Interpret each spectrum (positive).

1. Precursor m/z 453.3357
69.0702,513(C5H9+) 81.0700,392(C6H9+) 95.0855,440(C7H11+) 107.0856,384(C8H11+) 109.1013,810(C8H13+)
119.0857,389(C9H11+) 121.1013,373(C9H13+) 123.1169,1000(C9H15+) 133.1014,377(C10H13+) 135.1170,286(C10H15+)
145.1013,229(C11H13+) 159.1168,216(C12H15+) 161.1324,212(C12H17+) 187.1483,275(C14H19+)
Assignment: Composition C30H45O3+; not identified further. Eluted at 339 s.

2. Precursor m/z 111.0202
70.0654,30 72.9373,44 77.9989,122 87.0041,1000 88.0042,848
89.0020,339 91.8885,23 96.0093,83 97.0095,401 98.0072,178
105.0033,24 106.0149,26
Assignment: No annotation. Eluted at 351 s.

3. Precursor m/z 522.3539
86.0965,177(C5H12N+) 89.0597,113 93.0699,61(C7H9+) 104.1070,901(C5H14NO+) 105.0699,156(C8H9+)
121.1014,58(C9H13+) 125.0000,76(C2H6O4P+) 175.1474,57(C13H19+) 184.0736,1000(C5H15NO4P+) 211.1027,57
249.1839,51 295.8535,51 481.3307,55(C24H50O7P+ (C2H3N lost)) 522.3558,97(precursor)
Assignment: Lipid: LPC 18:1 (C26H52NO7P, [M+H]+). Eluted at 327 s.

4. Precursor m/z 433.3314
69.0702,130(C5H9+) 71.0858,54(C5H11+) 97.0647,65(C6H9O+) 121.1013,51(C9H13+) 147.1169,60(C11H15+)
161.1325,368(C12H17+) 162.1358,51 253.1951,172 254.1983,65 271.2054,272(C19H27O+ (C8H18O3 lost))
272.2093,66 289.2160,1000(C19H29O2+ (C8H16O2 lost)) 290.2195,204 433.3312,159(precursor)
Assignment: C27H45O4+; most likely C27H44O4 as [M+H]+. No structure assigned. Eluted at 349 s.
Structure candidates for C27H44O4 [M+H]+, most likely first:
- Gitogenin, CC1CCC2(OC1)OC1CC3C4CCC5CC(O)C(O)CC5(C)C4CCC3(C)C1C2C, p=0.18
- CC1CCC2(OC1)OC1CC3C4CCC5C(O)C(O)CCC5(C)C4CCC3(C)C1C2C, p=0.09
- 5beta-spirostan-1beta,3alpha-diol, CC1CCC2(OC1)OC1CC3C4CCC5CC(O)CC(O)C5(C)C4CCC3(C)C1C2C, p=0.05
- Chlorogenin, CC1CCC2(OC1)OC1CC3C4CC(O)C5CC(O)CCC5(C)C4CCC3(C)C1C2C, p=0.04
- CC1CCC2(OC1)OC1CC3C4CCC5CCCCC5(C)C4C(O)C(O)C3(C)C1C2C, p=0.03
- not listed, p=0.61

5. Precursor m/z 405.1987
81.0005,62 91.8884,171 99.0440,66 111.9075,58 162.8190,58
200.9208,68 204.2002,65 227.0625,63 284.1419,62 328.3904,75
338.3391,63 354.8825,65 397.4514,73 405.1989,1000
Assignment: Unknown. Eluted at 325 s.
